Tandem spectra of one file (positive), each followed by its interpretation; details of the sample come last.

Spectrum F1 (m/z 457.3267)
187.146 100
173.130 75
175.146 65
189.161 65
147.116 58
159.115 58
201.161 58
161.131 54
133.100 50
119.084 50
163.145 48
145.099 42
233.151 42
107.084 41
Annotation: Level 3: related to the [M+H]+ ion of a known compound, C=C(C)C1CCC2(C(=O)O)CCC3(C)C(CCC4C5(C)CCC(=O)C(C)(C)C5C(O)CC43C)C12, with -CH2 (-14.0157 Da). So [M+H]+ of C29H44O4. The scaffold is a hypothesis. RT 5.4 min.
Peak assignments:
  107.084 C8H11+
  119.084 C9H11+
  133.100 C10H13+
  145.099 C11H13+
  147.116 C11H15+
  159.115 C12H15+
  161.131 C12H17+
  163.145 C12H19+
  173.130 C13H17+
  175.146 C13H19+
  187.146 C14H19+
  189.161 C14H21+
  201.161 C15H21+

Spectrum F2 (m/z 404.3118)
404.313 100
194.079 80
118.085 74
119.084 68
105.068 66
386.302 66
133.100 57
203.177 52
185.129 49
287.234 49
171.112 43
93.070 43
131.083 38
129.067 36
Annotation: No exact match. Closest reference: FA 20:4 amide of alanine ([M+H]+ 376.2846), shifted by +28.0313 (+C2H4). Formula C25H41NO3, [M+H]+. Treat the relationship as a lead only. RT 7.7 min.
Peak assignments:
  93.070 C7H9+
  105.068 C8H9+
  118.085 C5H12NO2+
  119.084 C9H11+
  131.083 C10H11+
  133.100 C10H13+
  203.177 C15H23+
  287.234 C20H31O+
  404.313 C25H42NO3+ (precursor)

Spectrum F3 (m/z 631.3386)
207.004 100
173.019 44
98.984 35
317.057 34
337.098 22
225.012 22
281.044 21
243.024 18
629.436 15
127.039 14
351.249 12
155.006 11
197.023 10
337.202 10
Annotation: No annotation. RT 6.9 min.

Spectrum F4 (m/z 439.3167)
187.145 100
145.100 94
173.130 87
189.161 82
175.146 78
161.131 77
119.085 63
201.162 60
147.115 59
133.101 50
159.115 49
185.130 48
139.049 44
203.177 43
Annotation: Ion formula probably C29H43O3+. RT 5.4 min.
Peak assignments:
  119.085 C9H11+
  133.101 C10H13+
  145.100 C11H13+
  147.115 C11H15+
  159.115 C12H15+
  161.131 C12H17+
  173.130 C13H17+
  175.146 C13H19+
  185.130 C14H17+
  187.145 C14H19+
  189.161 C14H21+
  201.162 C15H21+
  203.177 C15H23+

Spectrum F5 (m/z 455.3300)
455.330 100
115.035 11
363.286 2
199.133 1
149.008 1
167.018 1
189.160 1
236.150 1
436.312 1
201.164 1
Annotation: Ion C24H48NaO6+, likely [M+Na]+ of C24H48O6; structure open. Likely class: Fatty Acyls. RT 7.1 min.
Peak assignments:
  115.035 C3H8NaO3+
  199.133 C11H19O3+
  201.164 C15H21+
  455.330 C24H48NaO6+ (precursor)

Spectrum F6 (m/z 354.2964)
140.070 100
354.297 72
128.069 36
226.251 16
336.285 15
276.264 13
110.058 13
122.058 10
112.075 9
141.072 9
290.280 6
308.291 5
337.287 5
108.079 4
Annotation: Ion formula C21H40NO3+; adduct and structure open. RT 8.0 min.
Peak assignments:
  108.079 C7H10N+
  110.058 C6H8NO+
  112.075 C6H10NO+
  122.058 C7H8NO+
  128.069 C6H10NO2+
  140.070 C7H10NO2+
  226.251 C15H32N+
  276.264 C19H34N+ (C2H6O3 lost)
  290.280 C20H36N+ (CH2O2 + H2O lost)
  308.291 C20H38NO+ (CH2O2 lost)
  336.285 C21H38NO2+ (H2O lost)
  354.297 C21H40NO3+ (precursor)

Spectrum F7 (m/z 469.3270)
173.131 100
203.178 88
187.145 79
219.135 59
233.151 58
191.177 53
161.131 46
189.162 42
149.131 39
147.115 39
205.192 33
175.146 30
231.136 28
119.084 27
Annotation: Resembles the [M+H-H2O]+ spectrum of 3-O-acetyl-11-hydroxy-beta-boswellic acid (CC(=O)OC1CCC2(C)C(CCC3(C)C2C(O)C=C2C4C(C)C(C)CCC4(C)CCC23C)C1(C)C(=O)O, m/z 497.3625); the precursor differs by -C2H4. That gives C30H45O4+. The formula is firmer than the structure. RT 5.7 min.
Peak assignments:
  119.084 C9H11+
  147.115 C11H15+
  149.131 C11H17+
  161.131 C12H17+
  173.131 C13H17+
  175.146 C13H19+
  187.145 C14H19+
  189.162 C14H21+
  191.177 C14H23+
  203.178 C15H23+
  205.192 C15H25+
  219.135 C14H19O2+
  231.136 C15H19O2+
  233.151 C15H21O2+

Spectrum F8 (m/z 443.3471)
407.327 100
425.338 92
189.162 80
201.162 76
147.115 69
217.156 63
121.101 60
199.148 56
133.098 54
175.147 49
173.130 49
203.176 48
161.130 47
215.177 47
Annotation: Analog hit: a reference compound | C=C(C)C1CCC2(C(=O)O)CCC3(C)C(CCC4C5(C)CCC(=O)C(C)(C)C5C(O)CC43C)C12 | [M+H]+ | delta -27.9949 | -CO. That gives C29H46O3 ([M+H]+). Treat the relationship as a lead only. RT 5.7 min.
Peak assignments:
  121.101 C9H13+
  147.115 C11H15+
  161.130 C12H17+
  173.130 C13H17+
  175.147 C13H19+
  189.162 C14H21+
  199.148 C15H19+
  201.162 C15H21+
  203.176 C15H23+
  215.177 C16H23+
  217.156 C15H21O+
  407.327 C29H43O+ (2 H2O lost)
  425.338 C29H45O2+ (H2O lost)

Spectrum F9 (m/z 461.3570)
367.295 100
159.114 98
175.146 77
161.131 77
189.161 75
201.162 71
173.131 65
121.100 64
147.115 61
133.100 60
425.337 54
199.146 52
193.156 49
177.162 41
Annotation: Ion C29H49O4+, likely [M+H]+ of C29H48O4; structure open. RT 6.1 min.
Peak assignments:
  121.100 C9H13+
  133.100 C10H13+
  147.115 C11H15+
  159.114 C12H15+
  161.131 C12H17+
  173.131 C13H17+
  175.146 C13H19+
  177.162 C13H21+
  189.161 C14H21+
  193.156 C13H21O+
  199.146 C15H19+
  201.162 C15H21+
  367.295 C26H39O+ (C3H10O3 lost)
  425.337 C29H45O2+ (2 H2O lost)

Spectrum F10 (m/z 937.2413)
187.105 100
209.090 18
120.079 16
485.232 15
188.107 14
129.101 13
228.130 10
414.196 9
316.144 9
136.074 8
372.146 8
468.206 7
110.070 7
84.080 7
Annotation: Unassigned. RT 5.9 min.

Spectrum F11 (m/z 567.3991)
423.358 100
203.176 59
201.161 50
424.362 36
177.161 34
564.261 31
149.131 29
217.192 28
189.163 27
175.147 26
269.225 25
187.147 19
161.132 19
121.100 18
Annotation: Ion formula C36H55O5+; adduct and structure open. RT 7.8 min.
Peak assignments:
  121.100 C9H13+
  149.131 C11H17+
  161.132 C12H17+
  175.147 C13H19+
  177.161 C13H21+
  187.147 C14H19+
  189.163 C14H21+
  201.161 C15H21+
  203.176 C15H23+
  217.192 C16H25+
  269.225 C20H29+
  423.358 C30H47O+

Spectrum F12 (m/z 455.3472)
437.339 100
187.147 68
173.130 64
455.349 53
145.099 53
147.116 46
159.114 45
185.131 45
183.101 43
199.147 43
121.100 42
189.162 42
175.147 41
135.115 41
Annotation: Ion formula C30H47O3+; adduct and structure open. RT 5.3 min.
Peak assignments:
  121.100 C9H13+
  135.115 C10H15+
  145.099 C11H13+
  147.116 C11H15+
  159.114 C12H15+
  173.130 C13H17+
  175.147 C13H19+
  183.101 C10H15O3+
  185.131 C14H17+
  187.147 C14H19+
  189.162 C14H21+
  199.147 C15H19+
  437.339 C30H45O2+ (H2O lost)
  455.349 C30H47O3+ (precursor)

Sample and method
Sample origin: Mus musculus
Acquired on: impact
Method: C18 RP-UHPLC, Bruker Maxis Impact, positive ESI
Extract: methanol-water (1:1)
Material: caecum tissue
Health: healthy
Project: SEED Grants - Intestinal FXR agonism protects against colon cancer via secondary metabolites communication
